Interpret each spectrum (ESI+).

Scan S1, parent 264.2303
81.0694 : 8 "C6H9+"
95.0848 : 11 "C7H11+"
98.0957 : 3 "C6H12N+"
107.0847 : 2 "C8H11+"
109.1004 : 13 "C8H13+"
121.1003 : 3 "C9H13+"
123.1159 : 9 "C9H15+"
128.1060 : 6 "C7H14NO+"
135.1158 : 7 "C10H15+"
137.1315 : 8 "C10H17+"
140.1059 : 12 "C8H14NO+"
149.1315 : 13 "C11H17+"
205.1937 : 29 "C15H25+ (loss of C2H5NO)"
264.2304 : 100 "precursor"
Annotation: Ion C17H30NO+, likely [M+H]+ of C17H29NO; structure open. Class: Prenol lipids. tR 10.3 min.
Candidates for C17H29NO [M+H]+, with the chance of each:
N-[(2E,6E)-3,7,11-trimethyldodeca-2,6,10-trienyl]acetamide, CC(=O)NCC=C(C)CCC=C(C)CCC=C(C)C (0.41)
not listed (0.59)

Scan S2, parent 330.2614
76.0389 : 100 "C2H6NO2+"
81.0694 : 10 "C6H9+"
83.0850 : 13 "C6H11+"
93.0692 : 5 "C7H9+"
95.0848 : 8 "C7H11+"
97.1004 : 13 "C7H13+"
107.0847 : 7 "C8H11+"
109.1003 : 5 "C8H13+"
121.1002 : 16 "C9H13+"
135.1157 : 13 "C10H15+"
149.1314 : 6 "C11H17+"
219.2091 : 11 "C16H27+"
237.2195 : 9 "C16H29O+ (loss of C2H7NO3)"
312.2510 : 25 "C18H34NO3+ (loss of H2O)"
Annotation: [M+H]+, C18H35NO4, CCCCCCCCCCCCCC(O)CC(=O)NCC(=O)O, 3-hydroxyhexadecanoyl glycine [level 2] Chain, branch and double-bond positions are not determined. Compound class: Organic acids and derivatives > Carboxylic acids and derivatives. tR 10.3 min.

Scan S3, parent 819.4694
146.9807 : 18
221.0535 : 6 "C6H15NaO5P+"
321.1415 : 19 "C12H27NaO6P+"
421.2297 : 100 "C18H39NaO7P+"
Annotation: The ion is C36H78NaO14P2+. Class: Organic phosphoric acids and derivatives. tR 10.3 min.

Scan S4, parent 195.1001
75.0437 : 10 "C3H7O2+"
119.0846 : 6 "C9H11+ (loss of C2H4O3)"
121.0638 : 9 "C8H9O+ (loss of C3H6O2)"
152.0456 : 5
161.0949 : 5
163.0740 : 100 "C10H11O2+ (loss of CH4O)"
177.0895 : 35 "C11H13O2+ (loss of H2O)"
195.0999 : 12 "precursor"
Annotation: The ion is C11H15O3+. tR 10.3 min.

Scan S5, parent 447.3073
81.0695 : 27 "C6H9+"
93.0693 : 25 "C7H9+"
95.0849 : 29 "C7H11+"
107.0848 : 25 "C8H11+"
109.1004 : 26 "C8H13+"
111.1160 : 37 "C8H15+"
121.0639 : 31 "C8H9O+"
173.0949 : 35 "C12H13O+"
191.1052 : 58 "C12H15O2+"
289.2140 : 24 "C19H29O2+"
291.2298 : 100 "C19H31O2+"
383.2917 : 37 "C26H39O2+ (loss of CH2O2 + H2O)"
411.2849 : 49
429.2959 : 58 "C27H41O4+ (loss of H2O)"
Annotation: The ion is C27H43O5+. tR 10.4 min.

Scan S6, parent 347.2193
81.0694 : 19 "C6H9+"
83.0850 : 100 "C6H11+"
97.1005 : 29 "C7H13+"
107.0847 : 18 "C8H11+"
109.1004 : 18 "C8H13+"
149.1314 : 28 "C11H17+"
163.0742 : 24 "C10H11O2+"
191.0688 : 24 "C11H11O3+"
203.1051 : 21 "C13H15O2+"
245.1154 : 61 "C15H17O3+"
283.2036 : 18 "C20H27O+ (loss of CH2O2 + H2O)"
287.1620 : 30 "C18H23O3+ (loss of C3H8O)"
311.1983 : 68 "C21H27O2+ (loss of 2 H2O)"
329.2089 : 100 "C21H29O3+ (loss of H2O)"
Annotation: The ion is C21H31O4+. tR 10.4 min.

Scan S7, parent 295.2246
95.0848 : 32 "C7H11+"
105.0691 : 20 "C8H9+"
109.1004 : 42 "C8H13+"
135.1158 : 26 "C10H15+"
136.9715 : 21
137.0951 : 32 "C9H13O+"
149.1315 : 21 "C11H17+"
151.1471 : 21 "C11H19+"
153.0899 : 22 "C9H13O2+"
195.1365 : 69 "C12H19O2+"
239.1624 : 84 "C14H23O3+ (loss of C4H8)"
249.2195 : 30 "C17H29O+ (loss of CH2O2)"
277.2147 : 44 "C18H29O2+ (loss of H2O)"
295.2260 : 100 "precursor"
Annotation: The ion is C18H31O3+. tR 10.4 min.

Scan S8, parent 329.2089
81.0695 : 19 "C6H9+"
83.0851 : 13 "C6H11+"
93.0693 : 14 "C7H9+"
95.0849 : 21 "C7H11+"
107.0848 : 18 "C8H11+"
109.1004 : 19 "C8H13+"
111.0797 : 57 "C7H11O+"
121.1004 : 18 "C9H13+"
135.1160 : 11 "C10H15+"
153.0900 : 49 "C9H13O2+"
181.0847 : 86 "C10H13O3+"
287.1624 : 15 "C18H23O3+ (loss of C3H6)"
311.1993 : 26 "C21H27O2+ (loss of H2O)"
329.2084 : 100 "precursor"
Annotation: The ion is C21H29O3+. Possibly an in-source product of S6. tR 10.4 min.

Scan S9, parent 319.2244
81.0694 : 12 "C6H9+"
95.0848 : 21 "C7H11+"
107.0847 : 12 "C8H11+"
109.1004 : 23 "C8H13+"
111.1160 : 24 "C8H15+"
119.0846 : 10 "C9H11+"
121.1002 : 11 "C9H13+"
123.1159 : 15 "C9H15+"
133.1001 : 13 "C10H13+"
147.1157 : 15 "C11H15+"
255.2089 : 25 "C19H27+ (loss of CH2O2 + H2O)"
273.2193 : 38 "C19H29O+ (loss of CH2O2)"
301.2141 : 45 "C20H29O2+ (loss of H2O)"
319.2236 : 100 "precursor"
Annotation: The ion is C20H31O3+. tR 10.4 min.

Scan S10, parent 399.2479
83.0851 : 29 "C6H11+"
98.9835 : 18 "H4O4P+"
101.0954 : 38 "C6H13O+"
124.9990 : 7 "C2H6O4P+"
143.0094 : 16 "C2H8O5P+"
199.0716 : 100 "C6H16O5P+"
299.1598 : 40 "C12H28O6P+"
381.3148 : 5
399.2531 : 10
Annotation: Tentative: Tri(butoxyethyl)phosphate (C18H39O7P, [M+H]+), C(COCCCC)OP(=O)(OCCOCCCC)OCCOCCCC, or a close isomer. Compound class: Organic phosphoric acids and derivatives. tR 10.4 min.

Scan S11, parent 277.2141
85.0642 : 6 "C5H9O+"
95.0848 : 24 "C7H11+"
105.0327 : 57 "C7H5O+"
113.0951 : 24 "C7H13O+"
121.1002 : 8 "C9H13+"
149.0949 : 19 "C10H13O+"
189.1258 : 5 "C13H17O+ (loss of C5H12O)"
201.1621 : 10 "C15H21+ (loss of C3H8O2)"
203.1050 : 16
207.1362 : 6 "C13H19O2+ (loss of C5H10)"
221.1517 : 6 "C14H21O2+ (loss of C4H8)"
235.1674 : 13 "C15H23O2+ (loss of C3H6)"
259.2037 : 9 "C18H27O+ (loss of H2O)"
277.2138 : 100 "precursor"
Annotation: The ion is C18H29O2+. tR 10.4 min.

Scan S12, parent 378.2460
129.0173 : 100 "C5H5O4+"
157.0121 : 8 "C6H5O5+"
185.0795 : 81 "C9H13O4+"
259.1522 : 17 "C13H23O5+"
Annotation: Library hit: Tributyl citrate; C18H32O7; [M+NH4]+; O=C(CC(O)(CC(=O)OCCCC)C(=O)OCCCC)OCCCC. tR 10.5 min.

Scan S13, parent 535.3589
81.0694 : 44 "C6H9+"
93.0692 : 38 "C7H9+"
107.0847 : 44 "C8H11+"
109.1004 : 79 "C8H13+"
113.0952 : 35 "C7H13O+"
121.1003 : 51 "C9H13+"
123.1159 : 53 "C9H15+"
159.1157 : 42 "C12H15+"
177.1261 : 55 "C12H17O+"
187.1104 : 38 "C13H15O+"
195.1365 : 32 "C12H19O2+"
205.1209 : 38 "C13H17O2+"
241.1415 : 32 "C13H21O4+"
283.1519 : 100 "C15H23O5+"
Annotation: The ion is C31H51O7+. tR 10.5 min.

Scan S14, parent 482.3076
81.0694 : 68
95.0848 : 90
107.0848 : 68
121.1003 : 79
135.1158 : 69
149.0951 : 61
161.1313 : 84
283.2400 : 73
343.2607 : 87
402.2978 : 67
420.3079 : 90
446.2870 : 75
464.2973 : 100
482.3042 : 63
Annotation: Unassigned. tR 10.5 min.

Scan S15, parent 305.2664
85.1007 : 20 "C6H13+"
89.0591 : 100
107.0695 : 6 "C4H11O3+"
133.0850 : 17
151.0955 : 29 "C6H15O4+"
Annotation: The ion is C17H37O4+. Class: Organooxygen compounds. tR 10.5 min.

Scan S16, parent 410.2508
115.0745 : 12 "C6H11O2+"
149.0223 : 100 "C8H5O3+"
167.0327 : 10 "C8H7O4+"
Annotation: The ion is C22H36NO6+. tR 10.5 min.

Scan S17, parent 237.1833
83.0851 : 20 "C6H11+"
97.1005 : 7 "C7H13+"
107.0847 : 5 "C8H11+"
109.1004 : 6 "C8H13+"
121.1003 : 10 "C9H13+"
123.1159 : 10 "C9H15+"
125.0952 : 17 "C8H13O+"
135.1158 : 9 "C10H15+"
139.1107 : 5 "C9H15O+ (loss of C6H10O)"
149.1314 : 6 "C11H17+ (loss of C4H8O2)"
151.1107 : 5 "C10H15O+ (loss of C5H10O)"
153.0899 : 27 "C9H13O2+ (loss of C6H12)"
181.1210 : 6 "C11H17O2+ (loss of C4H8)"
237.1833 : 100 "precursor"
Annotation: The ion is C15H25O2+. tR 10.6 min.

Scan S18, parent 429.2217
95.0848 : 1 "C7H11+"
109.1004 : 1 "C8H13+"
169.0823 : 12 "C7H14NaO3+"
171.0040 : 2
189.0146 : 2 "C8H6NaO4+"
301.1390 : 3 "C16H22NaO4+"
317.0974 : 16 "C15H18NaO6+"
429.2219 : 100 "precursor"
Annotation: Ion C23H34NaO6+, likely [M+Na]+ of C23H34O6; structure open. tR 10.6 min.

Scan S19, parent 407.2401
83.0851 : 11 "C6H11+"
111.0796 : 7 "C7H11O+"
129.0900 : 12 "C7H13O2+"
149.0223 : 100 "C8H5O3+"
167.0327 : 8 "C8H7O4+"
Annotation: Ion C23H35O6+, likely [M+H]+ of C23H34O6; structure open. tR 10.6 min.

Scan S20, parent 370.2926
85.1007 : 21 "C6H13+"
89.0591 : 36
93.0692 : 9 "C7H9+"
95.0485 : 4 "C6H7O+"
121.0639 : 79 "C8H9O+"
133.0850 : 21
139.0743 : 9 "C8H11O2+"
147.0793 : 5 "C10H11O+"
165.0899 : 61 "C10H13O2+"
209.1156 : 4
227.1263 : 100 "C12H19O4+"
Annotation: Ion C21H40NO4+, likely [M+NH4]+ of C21H36O4; structure open. Class: Phenol ethers. tR 10.6 min.
Candidates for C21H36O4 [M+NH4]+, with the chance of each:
CCCCCCC(C)(C)c1ccc(OCCOCCOCCO)cc1 (0.29)
not listed (0.71)

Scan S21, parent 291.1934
93.0692 : 31 "C7H9+"
95.0848 : 22 "C7H11+"
105.0691 : 17 "C8H9+"
107.0847 : 28 "C8H11+"
109.1004 : 14 "C8H13+"
119.0847 : 15 "C9H11+"
121.1003 : 100 "C9H13+"
135.1158 : 37 "C10H15+"
145.1001 : 16 "C11H13+"
157.1001 : 24 "C12H13+"
171.1155 : 15 "C13H15+"
215.1779 : 22 "C16H23+ (loss of C2H4O3)"
273.1831 : 15 "C18H25O2+ (loss of H2O)"
291.1935 : 78 "precursor"
Annotation: Level 3: related to FA 18:4, with +O -H2 (+13.9793 Da). So [M+H]+ of C18H26O3. Most simply CH2 oxidized to a carbonyl, position undetermined. The formula is firmer than the structure. tR 10.6 min.

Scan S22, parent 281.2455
81.0695 : 34 "C6H9+"
83.0851 : 27 "C6H11+"
95.0849 : 36 "C7H11+"
97.1005 : 54 "C7H13+"
109.1004 : 47 "C8H13+"
123.1159 : 32 "C9H15+"
135.1159 : 20 "C10H15+"
137.1315 : 23 "C10H17+"
149.0223 : 31
149.1315 : 23 "C11H17+"
150.0257 : 42
151.0274 : 44
263.2350 : 24 "C18H31O+ (loss of H2O)"
281.2455 : 100 "precursor"
Annotation: The ion is C18H33O2+. tR 10.7 min.

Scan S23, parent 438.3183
83.0851 : 5 "C6H11+"
89.0591 : 5
97.1005 : 18 "C7H13+"
125.0952 : 30 "C8H13O+"
143.1057 : 39 "C8H15O2+"
149.0223 : 100 "C8H5O3+"
167.0327 : 9 "C8H7O4+"
Annotation: The ion is C25H44NO5+. tR 10.7 min.

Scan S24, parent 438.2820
83.0851 : 8 "C6H11+"
85.1007 : 17 "C6H13+"
89.0591 : 22
95.0849 : 4 "C7H11+"
97.1005 : 18 "C7H13+"
107.0849 : 5 "C8H11+"
125.0952 : 26 "C8H13O+"
133.0850 : 16
143.1057 : 33 "C8H15O2+"
149.0224 : 100 "C8H5O3+"
167.0327 : 10 "C8H7O4+"
239.1472 : 10 "C10H23O6+"
420.3055 : 5
421.3505 : 9
Annotation: The ion is C24H40NO6+. Class: Benzene and substituted derivatives. tR 10.7 min.

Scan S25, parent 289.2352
85.1007 : 12 "C6H13+"
89.0591 : 7
107.0695 : 4 "C4H11O3+"
171.1367 : 100 "C10H19O2+"
191.1781 : 15 "C14H23+ (loss of C2H10O4)"
Annotation: Ion C16H33O4+, likely [M+H]+ of C16H32O4; structure open. Class: Fatty Acyls. tR 10.7 min.

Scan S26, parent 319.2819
85.1007 : 20 "C6H13+"
89.0591 : 100
107.0695 : 5 "C4H11O3+"
133.0850 : 19
151.0955 : 29 "C6H15O4+"
Annotation: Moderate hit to Triethylene Glycol Monododecyl Ether, CCCCCCCCCCCCOCCOCCOCCO; C18H38O4 as [M+H]+. The formula is firmer than the structure. Branching and double-bond position are not determined by this spectrum. tR 10.7 min.

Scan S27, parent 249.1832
118.0767 : 7
133.0637 : 5 "C9H9O+"
133.1001 : 4 "C10H13+"
150.0664 : 33 "C9H10O2+•"
160.1235 : 12 "C12H16+•"
161.0948 : 100 "C11H13O+ (loss of C5H12O)"
176.1182 : 13 "C12H16O+•"
249.1833 : 8 "precursor"
Annotation: The ion is C16H25O2+. tR 10.8 min.

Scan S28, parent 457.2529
81.0704 : 2
83.0860 : 2
95.0850 : 2 "C7H11+"
107.0848 : 2 "C8H11+"
109.1004 : 2 "C8H13+"
121.1003 : 1 "C9H13+"
123.1161 : 1 "C9H15+"
171.0050 : 1
179.1039 : 1 "C9H16NaO2+"
189.0144 : 4 "C8H6NaO4+"
197.1134 : 11 "C9H18NaO3+"
301.1391 : 4 "C16H22NaO4+"
345.1286 : 13 "C17H22NaO6+"
457.2513 : 100 "precursor"
Annotation: Ion C25H38NaO6+, likely [M+Na]+ of C25H38O6; structure open. Class: Benzene and substituted derivatives. tR 10.8 min.

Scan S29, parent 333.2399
83.0851 : 23 "C6H11+"
85.1007 : 40 "C6H13+"
89.0591 : 100
93.0692 : 19 "C7H9+"
95.0849 : 15 "C7H11+"
107.0848 : 21 "C8H11+"
121.1003 : 14 "C9H13+"
133.0850 : 18
149.1315 : 54 "C11H17+"
151.0954 : 55
191.1053 : 18 "C12H15O2+"
221.1190 : 18
315.2298 : 39 "C21H31O2+ (loss of H2O)"
333.2421 : 13 "precursor"
Annotation: The ion is C21H33O3+. tR 10.9 min.

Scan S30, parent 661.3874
177.0873 : 38 "C9H14NaO2+"
235.1288 : 8 "C12H20NaO3+"
261.1442 : 31 "C14H22NaO3+"
344.2302 : 5
357.2005 : 6 "C20H30NaO4+"
361.2324 : 8 "C20H34NaO4+"
387.2478 : 90 "C22H36NaO4+"
389.2270 : 10 "C21H34NaO5+"
567.3615 : 12 "C33H52NaO6+ (loss of C2H6O4)"
599.3873 : 35 "C34H56NaO7+ (loss of CH2O3)"
617.3980 : 14 "C34H58NaO8+ (loss of CO2)"
629.3615 : 47 "C34H54NaO9+ (loss of CH4O)"
643.3771 : 7 "C35H56NaO9+ (loss of H2O)"
661.3880 : 100 "precursor"
Annotation: Ion C35H58NaO10+, likely [M+Na]+ of C35H58O10; structure open. tR 10.9 min.
Candidates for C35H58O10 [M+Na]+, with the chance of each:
CCC1(C2OC(C3OC(=O)C(C)CC3C)CC2C)CCC(C2(C)CCC3(CC(O)C(C)C(C(C)C(OC)C(C)C(=O)O)O3)O2)O1 (0.14)
COC(C(C)C(=O)O)C(C)C1OC2(CCC(C)(C3C=CC(C)(C4OC(C5OC(C)(O)C(C)CC5C)CC4C)O3)O2)CC(O)C1C (in silico) (0.03)
not listed (0.83)

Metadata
Source given for the study: environmental samples
Acquired on: Q Exactive
Preparation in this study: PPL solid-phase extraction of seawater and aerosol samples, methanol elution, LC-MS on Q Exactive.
Time: bloom 1
Extract: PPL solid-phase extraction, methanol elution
Dataset: IIN - MART2018 Sea Spray Aerosol
